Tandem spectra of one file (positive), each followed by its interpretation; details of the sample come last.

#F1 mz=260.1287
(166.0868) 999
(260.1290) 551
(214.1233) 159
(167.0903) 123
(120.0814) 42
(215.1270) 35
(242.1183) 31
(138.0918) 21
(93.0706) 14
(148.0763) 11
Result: Ion C15H18NO3+, likely [M+H]+ of C15H17NO3; structure open. Eluted at 430 s.
Annotated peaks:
120.0814 C8H10N+ loss of C7H8O3
166.0868 C9H12NO2+ loss of C6H6O
214.1233 C14H16NO+ loss of CH2O2
260.1290 C15H18NO3+ precursor

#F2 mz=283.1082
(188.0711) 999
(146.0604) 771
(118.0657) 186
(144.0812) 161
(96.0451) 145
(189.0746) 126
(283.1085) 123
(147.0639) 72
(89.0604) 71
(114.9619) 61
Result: Composition C16H15N2O3+; not identified further. Eluted at 439 s.
Structure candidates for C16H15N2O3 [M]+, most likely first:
O=C(O)C(Cc1c[nH]c2ccccc12)[n+]1cccc(O)c1 (in silico) 0.23
none of these 0.77
Annotated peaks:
96.0451 C5H6NO+ loss of C11H9NO2
118.0657 C8H8N+ loss of C8H7NO3
144.0812 C10H10N+ loss of C6H5NO3
146.0604 C9H8NO+ loss of C7H7NO2
188.0711 C11H10NO2+ loss of C5H5NO
283.1085 C16H15N2O3+ precursor

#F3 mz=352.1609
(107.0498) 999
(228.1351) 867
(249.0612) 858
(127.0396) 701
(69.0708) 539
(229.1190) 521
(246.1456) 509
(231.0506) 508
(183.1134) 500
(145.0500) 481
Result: Composition C14H26NO9+; not identified further. Eluted at 430 s.
Annotated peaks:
69.0708 C5H9+
107.0498 C7H7O+
127.0396 C6H7O3+
145.0500 C6H9O4+
249.0612 C9H13O8+ loss of C5H13NO

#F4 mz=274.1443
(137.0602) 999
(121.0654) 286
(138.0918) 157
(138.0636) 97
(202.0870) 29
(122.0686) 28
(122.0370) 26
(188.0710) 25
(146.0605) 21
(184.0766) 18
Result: Ion C16H20NO3+, likely [M+H]+ of C16H19NO3; structure open. Eluted at 430 s.
Annotated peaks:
121.0654 C8H9O+ loss of C8H11NO2
137.0602 C8H9O2+ loss of C8H11NO
138.0918 C8H12NO+ loss of C8H8O2

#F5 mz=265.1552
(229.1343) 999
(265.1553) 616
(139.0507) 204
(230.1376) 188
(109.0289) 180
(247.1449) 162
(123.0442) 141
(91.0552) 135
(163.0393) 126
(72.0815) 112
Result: Composition C14H21N2O3+; not identified further. Eluted at 434 s.
Annotated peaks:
72.0815 C4H10N+ loss of C10H11NO3
91.0552 C7H7+ loss of C7H14N2O3
109.0289 C6H5O2+ loss of C8H16N2O
123.0442 C7H7O2+ loss of C7H14N2O
139.0507 C6H7N2O2+ loss of C8H14O
163.0393 C9H7O3+ loss of C5H14N2
229.1343 C14H17N2O+ loss of 2 H2O
247.1449 C14H19N2O2+ loss of H2O
265.1553 C14H21N2O3+ precursor

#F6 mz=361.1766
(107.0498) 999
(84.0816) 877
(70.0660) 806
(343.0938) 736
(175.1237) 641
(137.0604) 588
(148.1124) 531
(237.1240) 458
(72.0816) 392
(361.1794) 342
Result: Composition C19H25N2O5+; not identified further. Another ion of the same compound would help confirm this. Eluted at 438 s.
Annotated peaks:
70.0660 C4H8N+
72.0816 C4H10N+
84.0816 C5H10N+
107.0498 C7H7O+
137.0604 C8H9O2+
148.1124 C10H14N+
175.1237 C11H15N2+ loss of C8H10O5
237.1240 C12H17N2O3+ loss of C7H8O2
361.1794 C19H25N2O5+ precursor

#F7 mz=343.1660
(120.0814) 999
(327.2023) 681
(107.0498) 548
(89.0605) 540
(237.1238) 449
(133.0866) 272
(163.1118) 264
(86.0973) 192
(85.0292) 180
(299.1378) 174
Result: Ion C19H23N2O4+, likely [M+H]+ of C19H22N2O4; structure open. Eluted at 431 s.
Annotated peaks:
85.0292 C4H5O2+
86.0973 C5H12N+
107.0498 C7H7O+
120.0814 C8H10N+
163.1118 C11H15O+ loss of C8H8N2O3
237.1238 C12H17N2O3+ loss of C7H6O

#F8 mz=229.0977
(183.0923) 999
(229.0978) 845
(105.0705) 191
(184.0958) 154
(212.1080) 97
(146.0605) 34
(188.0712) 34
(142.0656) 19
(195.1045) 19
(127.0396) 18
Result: Composition C13H13N2O2+; not identified further. Eluted at 434 s.
Structure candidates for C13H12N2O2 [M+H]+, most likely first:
CC1=NC(C(=O)O)Cc2c1[nH]c1ccccc21 0.48
2-(ethynylamino)-3-(1H-indol-3-yl)propanoic acid, C#CNC(Cc1c[nH]c2ccccc12)C(=O)O 0.04
none of these 0.48
Annotated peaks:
105.0705 C8H9+ loss of C5H4N2O2
183.0923 C12H11N2+ loss of CH2O2
229.0978 C13H13N2O2+ precursor

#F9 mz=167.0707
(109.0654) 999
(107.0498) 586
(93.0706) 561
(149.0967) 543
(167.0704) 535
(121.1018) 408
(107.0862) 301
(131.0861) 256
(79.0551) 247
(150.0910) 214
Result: Composition C9H11O3+; not identified further. Eluted at 431 s.
Annotated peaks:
79.0551 C6H7+ loss of C3H4O3
93.0706 C7H9+ loss of C2H2O3
107.0498 C7H7O+ loss of C2H4O2
109.0654 C7H9O+ loss of C2H2O2
167.0704 C9H11O3+ precursor

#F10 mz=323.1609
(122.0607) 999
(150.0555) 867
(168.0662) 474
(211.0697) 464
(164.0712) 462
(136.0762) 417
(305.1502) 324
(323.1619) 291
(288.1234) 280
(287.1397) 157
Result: Tentative composition C16H23N2O5+. Eluted at 428 s.
Annotated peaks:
122.0607 C7H8NO+
136.0762 C8H10NO+ loss of C8H13NO4
150.0555 C8H8NO2+ loss of C8H15NO3
164.0712 C9H10NO2+ loss of C7H13NO3
168.0662 C8H10NO3+ loss of C8H13NO2
287.1397 C16H19N2O3+ loss of 2 H2O
323.1619 C16H23N2O5+ precursor

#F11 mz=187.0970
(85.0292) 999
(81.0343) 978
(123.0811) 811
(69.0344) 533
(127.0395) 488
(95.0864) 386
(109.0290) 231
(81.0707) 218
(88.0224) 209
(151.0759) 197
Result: Ion C9H15O4+, likely [M+H]+ of C9H14O4; structure open. Eluted at 427 s.
Annotated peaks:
69.0344 C4H5O+ loss of C5H10O3
81.0343 C5H5O+ loss of C4H10O3
81.0707 C6H9+ loss of C3H6O4
85.0292 C4H5O2+ loss of C5H10O2
95.0864 C7H11+ loss of C2H4O4
109.0290 C6H5O2+ loss of C3H10O2
123.0811 C8H11O+ loss of CH2O2 + H2O
127.0395 C6H7O3+ loss of C3H8O
151.0759 C9H11O2+ loss of 2 H2O

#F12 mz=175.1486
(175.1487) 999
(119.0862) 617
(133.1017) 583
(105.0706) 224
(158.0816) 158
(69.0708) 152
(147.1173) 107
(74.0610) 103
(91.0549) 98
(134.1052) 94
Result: Composition C13H19+; not identified further. Eluted at 427 s.
Annotated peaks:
69.0708 C5H9+ loss of C8H10
91.0549 C7H7+ loss of C6H12
105.0706 C8H9+ loss of C5H10
119.0862 C9H11+ loss of C4H8
133.1017 C10H13+ loss of C3H6
147.1173 C11H15+ loss of C2H4
175.1487 C13H19+ precursor

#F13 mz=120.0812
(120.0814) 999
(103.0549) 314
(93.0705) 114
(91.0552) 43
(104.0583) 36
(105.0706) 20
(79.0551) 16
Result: Composition C8H10N+; not identified further. Eluted at 436 s.
Annotated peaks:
79.0551 C6H7+ loss of C2H3N
91.0552 C7H7+ loss of CH3N
93.0705 C7H9+ loss of HCN
103.0549 C8H7+ loss of NH3
120.0814 C8H10N+ precursor

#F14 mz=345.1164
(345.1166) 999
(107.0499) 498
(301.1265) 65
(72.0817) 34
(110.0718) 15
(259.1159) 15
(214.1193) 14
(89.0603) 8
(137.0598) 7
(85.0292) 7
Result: Ion C13H22NaO9+, likely [M+Na]+ of C13H22O9; structure open. Another ion of the same compound would help confirm this. Eluted at 424 s.
Annotated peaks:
107.0499 C7H7O+
301.1265 C12H22NaO7+ loss of CO2
345.1166 C13H22NaO9+ precursor

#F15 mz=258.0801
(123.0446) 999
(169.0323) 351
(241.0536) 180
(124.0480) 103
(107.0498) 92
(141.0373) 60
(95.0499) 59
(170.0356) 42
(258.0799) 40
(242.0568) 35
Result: Composition C11H16NO4S+; not identified further. Likely class: Carboxylic acids and derivatives. Eluted at 424 s.
Annotated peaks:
95.0499 C6H7O+ loss of C5H9NO3S
107.0498 C7H7O+ loss of C4H9NO3S
123.0446 C7H7O2+ loss of C4H9NO2S
141.0373 C7H9OS+ loss of C4H7NO3
169.0323 C8H9O2S+ loss of C3H7NO2
241.0536 C11H13O4S+ loss of NH3
258.0799 C11H16NO4S+ precursor

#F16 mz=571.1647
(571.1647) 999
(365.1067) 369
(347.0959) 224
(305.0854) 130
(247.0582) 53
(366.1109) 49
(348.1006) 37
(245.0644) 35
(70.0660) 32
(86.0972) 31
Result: Ion C23H32NaO15+, likely [M+Na]+ of C23H32O15; structure open. Eluted at 425 s.
Annotated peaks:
245.0644 C8H14NaO7+
247.0582 C11H12NaO5+
305.0854 C10H18NaO9+
347.0959 C12H20NaO10+
365.1067 C12H22NaO11+
571.1647 C23H32NaO15+ precursor

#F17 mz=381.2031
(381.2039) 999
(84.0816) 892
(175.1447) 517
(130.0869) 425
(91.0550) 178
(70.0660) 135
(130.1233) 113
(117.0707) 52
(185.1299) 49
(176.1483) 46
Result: Ion C19H29N2O6+; neutral C19H28N2O6, RDBE 7; structure open. Eluted at 433 s.
Annotated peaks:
70.0660 C4H8N+
84.0816 C5H10N+
91.0550 C7H7+
117.0707 C9H9+
130.0869 C6H12NO2+
130.1233 C7H16NO+
175.1447 C8H19N2O2+
185.1299 C9H17N2O2+ loss of C10H12O4
381.2039 C19H29N2O6+ precursor

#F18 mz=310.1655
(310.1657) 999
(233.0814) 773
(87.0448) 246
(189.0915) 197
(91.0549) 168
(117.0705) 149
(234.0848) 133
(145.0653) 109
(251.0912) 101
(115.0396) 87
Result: Composition C16H24NO5+; not identified further. Eluted at 433 s.
Annotated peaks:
87.0448 C4H7O2+
91.0549 C7H7+
115.0396 C5H7O3+ loss of C11H17NO2
117.0705 C9H9+ loss of C7H15NO5
145.0653 C10H9O+ loss of C6H15NO4
189.0915 C12H13O2+ loss of C4H11NO3
233.0814 C13H13O4+ loss of C3H11NO
310.1657 C16H24NO5+ precursor

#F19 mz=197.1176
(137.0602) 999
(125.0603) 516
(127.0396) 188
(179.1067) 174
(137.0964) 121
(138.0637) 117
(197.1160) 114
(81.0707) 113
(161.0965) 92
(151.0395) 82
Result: Composition C11H17O3+; not identified further. Eluted at 436 s.
Annotated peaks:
81.0707 C6H9+ loss of C5H8O3
125.0603 C7H9O2+ loss of C4H8O
127.0396 C6H7O3+ loss of C5H10
137.0602 C8H9O2+ loss of C3H8O
137.0964 C9H13O+ loss of C2H4O2
161.0965 C11H13O+ loss of 2 H2O
179.1067 C11H15O2+ loss of H2O
197.1160 C11H17O3+ precursor

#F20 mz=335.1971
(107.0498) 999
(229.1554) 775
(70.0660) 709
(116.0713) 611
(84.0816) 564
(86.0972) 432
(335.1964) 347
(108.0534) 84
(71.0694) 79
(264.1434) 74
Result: Ion C18H27N2O4+, likely [M+H]+ of C18H26N2O4; structure open. Eluted at 440 s.
Annotated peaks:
70.0660 C4H8N+
84.0816 C5H10N+
86.0972 C5H12N+
107.0498 C7H7O+
116.0713 C5H10NO2+
229.1554 C11H21N2O3+ loss of C7H6O
335.1964 C18H27N2O4+ precursor

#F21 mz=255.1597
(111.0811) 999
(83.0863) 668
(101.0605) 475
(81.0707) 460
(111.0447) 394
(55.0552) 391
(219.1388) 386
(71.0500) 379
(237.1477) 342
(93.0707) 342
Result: Best formula C14H22O4 as [M+H]+; not identified further. Eluted at 425 s.
Annotated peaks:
55.0552 C4H7+
71.0500 C4H7O+ loss of C10H16O3
81.0707 C6H9+ loss of C8H14O4
83.0863 C6H11+ loss of C8H12O4
93.0707 C7H9+ loss of C7H14O4
101.0605 C5H9O2+ loss of C9H14O2
111.0447 C6H7O2+ loss of C8H16O2
111.0811 C7H11O+ loss of C7H12O3
219.1388 C14H19O2+ loss of 2 H2O

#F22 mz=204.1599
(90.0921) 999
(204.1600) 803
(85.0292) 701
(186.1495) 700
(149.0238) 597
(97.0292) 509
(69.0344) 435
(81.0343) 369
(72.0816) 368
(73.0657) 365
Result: Composition C10H22NO3+; not identified further. Eluted at 439 s.
Annotated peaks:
69.0344 C4H5O+ loss of C6H17NO2
72.0816 C4H10N+ loss of C6H12O3
73.0657 C4H9O+ loss of C6H13NO2
81.0343 C5H5O+ loss of C5H17NO2
85.0292 C4H5O2+ loss of C6H17NO
90.0921 C4H12NO+ loss of C6H10O2
97.0292 C5H5O2+ loss of C5H17NO
186.1495 C10H20NO2+ loss of H2O
204.1600 C10H22NO3+ precursor

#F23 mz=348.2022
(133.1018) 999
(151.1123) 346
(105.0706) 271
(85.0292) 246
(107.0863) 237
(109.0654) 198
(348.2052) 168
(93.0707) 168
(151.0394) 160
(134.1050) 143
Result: Ion C16H30NO7+, likely [M+NH4]+ of C16H26O7; structure open. Eluted at 437 s.
Annotated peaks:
85.0292 C4H5O2+
93.0707 C7H9+
105.0706 C8H9+
107.0863 C8H11+
109.0654 C7H9O+
133.1018 C10H13+
151.0394 C8H7O3+ loss of C8H23NO4
151.1123 C10H15O+ loss of C6H15NO6
348.2052 C16H30NO7+ precursor

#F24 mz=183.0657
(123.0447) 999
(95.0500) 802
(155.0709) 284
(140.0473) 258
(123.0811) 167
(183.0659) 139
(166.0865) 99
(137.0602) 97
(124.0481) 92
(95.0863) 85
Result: Ion C9H11O4+, likely [M+H]+ of C9H10O4; structure open. Eluted at 427 s.
Structure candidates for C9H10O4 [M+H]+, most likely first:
Syringaldehyde, COc1cc(C=O)cc(OC)c1O 0.14
5-hydroxy-2,4-dimethoxybenzaldehyde, COc1cc(OC)c(C=O)cc1O 0.03
4-hydroxy-2,5-dimethoxybenzaldehyde, COc1cc(C=O)c(OC)cc1O 0.03
none of these 0.80
Annotated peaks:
95.0500 C6H7O+ loss of C3H4O3
95.0863 C7H11+ loss of C2O4
123.0447 C7H7O2+ loss of C2H4O2
137.0602 C8H9O2+ loss of CH2O2
140.0473 C7H8O3+•
155.0709 C8H11O3+ loss of CO
183.0659 C9H11O4+ precursor

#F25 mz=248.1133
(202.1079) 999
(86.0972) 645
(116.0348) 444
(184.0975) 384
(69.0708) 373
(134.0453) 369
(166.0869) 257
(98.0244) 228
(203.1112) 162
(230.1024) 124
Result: Ion C10H18NO6+, likely [M+H]+ of C10H17NO6; structure open. Likely class: Carboxylic acids and derivatives. Eluted at 437 s.
Structure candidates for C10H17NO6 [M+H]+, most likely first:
CCC(C)C(NC(=O)C(O)CC(=O)O)C(=O)O (in silico) 0.16
CCC(C)C(NC(=O)CC(O)C(=O)O)C(=O)O 0.05
none of these 0.79
Annotated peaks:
69.0708 C5H9+ loss of C5H9NO6
86.0972 C5H12N+ loss of C5H6O6
98.0244 C4H4NO2+ loss of C6H14O4
116.0348 C4H6NO3+ loss of C6H12O3
134.0453 C4H8NO4+ loss of C6H10O2
166.0869 C9H12NO2+ loss of CH6O4
184.0975 C9H14NO3+ loss of CH2O2 + H2O
202.1079 C9H16NO4+ loss of CH2O2

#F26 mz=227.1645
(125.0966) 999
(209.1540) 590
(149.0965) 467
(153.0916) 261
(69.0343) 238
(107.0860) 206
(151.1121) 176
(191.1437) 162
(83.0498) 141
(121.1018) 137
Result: Composition C13H23O3+; not identified further. Eluted at 439 s.
Annotated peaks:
69.0343 C4H5O+ loss of C9H18O2
83.0498 C5H7O+ loss of C8H16O2
107.0860 C8H11+ loss of C5H12O3
121.1018 C9H13+ loss of C4H10O3
125.0966 C8H13O+ loss of C5H10O2
149.0965 C10H13O+ loss of C3H10O2
151.1121 C10H15O+ loss of C3H8O2
153.0916 C9H13O2+ loss of C4H10O
191.1437 C13H19O+ loss of 2 H2O
209.1540 C13H21O2+ loss of H2O

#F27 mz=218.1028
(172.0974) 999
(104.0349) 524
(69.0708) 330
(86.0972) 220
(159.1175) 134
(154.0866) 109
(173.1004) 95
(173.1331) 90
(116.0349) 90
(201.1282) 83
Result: Ion C9H16NO5+, likely [M+H]+ of C9H15NO5; structure open. Likely class: Carboxylic acids and derivatives. Eluted at 427 s.
Structure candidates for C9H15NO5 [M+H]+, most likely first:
2-[(2-carboxyacetyl)amino]-3-methylpentanoic acid, CCC(C)C(NC(=O)CC(=O)O)C(=O)O (in silico) 0.17
none of these 0.83
Annotated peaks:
69.0708 C5H9+ loss of C4H7NO5
86.0972 C5H12N+ loss of C4H4O5
104.0349 C3H6NO3+ loss of C6H10O2
116.0349 C4H6NO3+ loss of C5H10O2
154.0866 C8H12NO2+ loss of CH2O2 + H2O
172.0974 C8H14NO3+ loss of CH2O2

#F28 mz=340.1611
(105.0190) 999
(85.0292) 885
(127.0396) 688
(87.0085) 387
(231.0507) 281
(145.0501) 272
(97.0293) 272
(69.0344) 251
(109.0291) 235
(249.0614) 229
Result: Ion C13H26NO9+, likely [M+NH4]+ of C13H22O9; structure open. Eluted at 424 s.
Structure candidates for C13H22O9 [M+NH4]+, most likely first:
CCCCOC1OC(COC(=O)CC(=O)O)C(O)C(O)C1O (in silico) 0.11
CC(C)COC1OC(COC(=O)CC(=O)O)C(O)C(O)C1O (in silico) 0.03
none of these 0.86
Annotated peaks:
69.0344 C4H5O+
85.0292 C4H5O2+
87.0085 C3H3O3+
97.0293 C5H5O2+
105.0190 C3H5O4+
109.0291 C6H5O2+
127.0396 C6H7O3+
145.0501 C6H9O4+ loss of C7H17NO5

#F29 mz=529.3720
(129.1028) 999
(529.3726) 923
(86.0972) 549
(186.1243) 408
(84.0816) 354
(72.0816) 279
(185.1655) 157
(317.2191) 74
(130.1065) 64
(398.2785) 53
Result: Ion C25H49N6O6+, likely [M+H]+ of C25H48N6O6; structure open. Eluted at 430 s.
Annotated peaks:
72.0816 C4H10N+
84.0816 C5H10N+
86.0972 C5H12N+
129.1028 C6H13N2O+
185.1655 C10H21N2O+
186.1243 C8H16N3O2+
317.2191 C14H29N4O4+
398.2785 C19H36N5O4+ loss of C6H13NO2
529.3726 C25H49N6O6+ precursor

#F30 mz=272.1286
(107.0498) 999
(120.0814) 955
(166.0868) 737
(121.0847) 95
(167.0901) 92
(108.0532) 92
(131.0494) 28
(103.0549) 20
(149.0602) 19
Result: [M+H]+ of C16H17NO3; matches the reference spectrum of O=C(O)C(Cc1ccccc1)NCc1ccccc1O. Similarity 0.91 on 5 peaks. Eluted at 436 s.
Annotated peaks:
103.0549 C8H7+ loss of C8H11NO3
107.0498 C7H7O+ (piece *Cc1ccccc1O)
120.0814 C8H10N+ phenylalanine immonium
131.0494 C9H7O+ loss of C7H11NO2
149.0602 C9H9O2+ (piece *C(Cc1ccccc1)C(=O)O)
166.0868 C9H12NO2+ (piece *NC(Cc1ccccc1)C(=O)O)

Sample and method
Source: Cyrtopodium glutiniferum
MS platform: Q Exactive Plus
Preparation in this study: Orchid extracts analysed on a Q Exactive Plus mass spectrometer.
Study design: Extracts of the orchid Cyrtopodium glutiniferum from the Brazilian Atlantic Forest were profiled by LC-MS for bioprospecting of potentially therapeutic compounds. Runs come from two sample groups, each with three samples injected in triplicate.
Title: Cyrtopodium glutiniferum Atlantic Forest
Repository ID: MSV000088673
